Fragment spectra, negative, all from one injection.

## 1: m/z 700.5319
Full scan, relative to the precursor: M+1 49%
60.9372(5)
78.9581(6)
117.1057(1)
140.0112(4)
149.1505(2)
160.8413(6)
179.0742(2)
196.0366(2)
253.2171(10) (C16H29O2-)
255.2332(27) (C16H31O2-)
267.2334(18) (C17H31O2-)
281.2492(100) (C18H33O2-)
376.7619(2)
418.2752(3)
436.2840(6) (C21H43NO6P-)
700.5295(2) (precursor)
Assignment: C39H75NO7P-; most likely C39H76NO7P as [M-H]-. No structure assigned. Class: Glycerophospholipids. Estimated probability 0.97. tR 11.2 min.

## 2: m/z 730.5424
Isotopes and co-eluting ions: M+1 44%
60.0651(1)
60.9357(3)
60.9391(2)
78.9581(6)
140.0110(4)
164.8355(1)
196.0379(2)
255.2341(7) (C16H31O2-)
267.2333(15) (C17H31O2-)
269.2491(31) (C17H33O2-)
281.2491(100) (C18H33O2-)
283.2649(5) (C18H35O2-)
295.2648(4) (C19H35O2-)
411.7962(1)
603.0605(1)
628.9166(1)
701.8786(3)
722.3568(1)
Assignment: [M-H]- of PE 17:0_18:1, C40H78NO8P (rule-based lipid annotation). Double-bond positions are not determined. tR 11.2 min.

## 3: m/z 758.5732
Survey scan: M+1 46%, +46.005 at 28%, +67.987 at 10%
60.9362(2)
78.9581(6)
152.9949(1)
168.0431(5) (C4H11NO4P-)
224.0696(2)
255.2338(9) (C16H31O2-)
267.2339(7) (C17H31O2-)
269.2492(50) (C17H33O2-)
281.2492(100) (C18H33O2-)
283.2641(2)
295.2641(11) (C19H35O2-)
301.7104(2)
494.3256(2)
611.5595(1)
643.3674(1)
693.0907(1)
702.0877(1)
758.5731(2) (precursor)
Assignment: C42H81NO8P-; most likely C42H82NO8P as [M-H]-. No structure assigned. Class: Glycerophospholipids. Estimated probability 0.99. tR 11.0 min.

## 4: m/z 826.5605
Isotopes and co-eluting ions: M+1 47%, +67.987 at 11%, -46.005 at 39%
60.9352(23)
78.9583(19)
140.0119(16)
146.9105(10)
196.0382(20)
279.2345(23) (C18H31O2-)
283.2432(29)
327.2334(100)
349.2755(16)
464.3166(35)
668.1354(12)
701.6766(15)
740.2081(12)
Assignment: The ion is C43H82NNaO10P-. This ion alone may not settle the call. Estimated probability 0.97. tR 11.0 min.

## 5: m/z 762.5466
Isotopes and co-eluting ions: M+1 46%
59.0129(10)
60.9345(10)
60.9380(9)
61.9875(17)
78.9584(28)
140.0112(17) (C6H4O4-•)
196.0380(10) (C5H11NO5P-)
231.2126(8) (C17H27-)
239.7970(6)
253.2536(8) (C17H33O-)
255.2350(16) (C16H31O2-)
265.7132(5)
285.2598(27) (C21H33-)
301.2188(7) (C20H29O2-)
329.2493(100) (C22H33O2-)
432.2902(9) (C22H43NO5P-)
450.3002(19) (C22H45NO6P-)
702.4473(10)
Assignment: The ion is C44H77NO7P-. Class: Glycerophospholipids. Estimated probability 0.96. tR 11.0 min.

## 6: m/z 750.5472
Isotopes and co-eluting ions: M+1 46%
59.0126(6)
60.9351(5)
60.9383(7)
78.9583(12)
140.0115(6) (C2H7NO4P-)
196.0379(5) (C5H11NO5P-)
259.2444(9) (C19H31-)
267.2705(5) (C18H35O-)
277.7740(3)
283.2650(3)
284.2728(3)
303.2335(100) (C20H31O2-)
406.8840(3)
446.3031(5)
464.3169(13) (C23H47NO6P-)
572.3970(3)
606.7321(3)
702.0546(5)
Assignment: C43H77NO7P-; most likely C43H78NO7P as [M-H]-. No structure assigned. Class: Glycerophospholipids. Estimated probability 0.98. tR 11.3 min.

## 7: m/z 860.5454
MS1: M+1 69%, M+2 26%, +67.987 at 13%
60.9350(7)
60.9381(9)
61.9873(6)
78.9581(14)
140.0112(17) (C6H4O4-•)
173.2161(5)
196.0375(10) (C3H12NNaO5P-)
249.2447(6)
283.2652(100) (C18H35O2-)
285.2598(24) (C21H33-)
329.2488(90)
329.2891(6)
480.3098(12)
500.8753(5)
701.4624(9)
792.5485(10)
Assignment: Lipid PE 40:5 (C45H80NO8P, [M-H+HCOONa]-); chains and positions are not fixed. This ion alone may not settle the call. Estimated probability 0.90. tR 11.1 min.

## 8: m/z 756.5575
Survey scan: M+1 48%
60.9350(4)
60.9382(6)
78.9582(11)
113.0494(2)
140.0107(5)
164.8357(5)
196.0379(4) (C5H11NO5P-)
213.0873(2)
269.2482(3)
279.2334(100) (C18H31O2-)
281.2491(22) (C18H33O2-)
283.2654(3)
295.2650(15) (C19H35O2-)
297.2806(32) (C19H37O2-)
307.2653(7) (C20H35O2-)
494.3270(3)
702.0001(5)
756.5619(3) (precursor)
Assignment: phosphatidylethanolamine; PE 37:2; C42H80NO8P; [M-H]-. Sum composition; the individual chains are not resolved. tR 11.4 min.

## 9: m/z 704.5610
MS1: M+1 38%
60.9431(2)
78.9582(4)
168.0438(1)
241.2175(2)
255.2334(100) (C16H31O2-)
269.2498(5) (C17H33O2-)
448.3201(2)
466.3308(4)
660.6769(2)
704.5630(1) (precursor)
Assignment: The ion is C39H79NO7P-. Class: Glycerophospholipids. Estimated probability 0.98. tR 11.1 min.

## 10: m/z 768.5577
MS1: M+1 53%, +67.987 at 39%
60.9348(6)
60.9379(7)
78.9582(15)
140.0115(9) (C2H7NO4P-)
196.0382(7) (C5H11NO5P-)
277.2181(10) (C18H29O2-)
281.2483(4) (C18H33O2-)
283.2648(41) (C18H35O2-)
287.2079(3)
305.2491(89) (C20H33O2-)
321.2438(46) (C20H33O3-)
349.2754(100) (C22H37O3-)
453.6674(3)
456.3228(4)
701.2263(7)
Assignment: Fragments are those of a phosphatidylethanolamine. Mass fits PE 18:0_20:3, C43H80NO8P, as [M-H]-. tR 11.2 min.

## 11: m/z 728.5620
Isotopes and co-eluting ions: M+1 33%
50.9284(2)
60.9354(4)
78.9578(6)
168.0427(3)
224.0704(3)
239.2388(2)
244.9061(1)
255.2337(3)
279.2345(3)
281.2490(100) (C18H33O2-)
446.3063(3)
464.3163(6) (C23H47NO6P-)
Assignment: C41H79NO7P-; most likely C41H80NO7P as [M-H]-. No structure assigned. Class: Glycerophospholipids. Estimated probability 0.97. tR 11.1 min.

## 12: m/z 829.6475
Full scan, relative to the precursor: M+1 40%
60.0586(3)
60.9433(8)
78.9581(100)
122.9845(4)
168.0427(84) (C8H8O4-•)
279.2306(5) (C13H31N2O4-)
586.5568(3)
594.6558(4)
597.2100(3)
711.7166(7)
711.8521(8)
730.8275(3)
738.4655(4)
769.6261(58) (C44H86N2O6P- loss of C2H4O2)
Assignment: Level 3: SM 40:2;O2 | C45H89N2O6P | [M+HCOO]-. tR 11.4 min.

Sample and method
Organism: Danio rerio
MS platform: Thermo Q Exactive HF-X Orbitrap
Time: 4 weeks
Genotype: tango2 mutant
Material: muscle
Method: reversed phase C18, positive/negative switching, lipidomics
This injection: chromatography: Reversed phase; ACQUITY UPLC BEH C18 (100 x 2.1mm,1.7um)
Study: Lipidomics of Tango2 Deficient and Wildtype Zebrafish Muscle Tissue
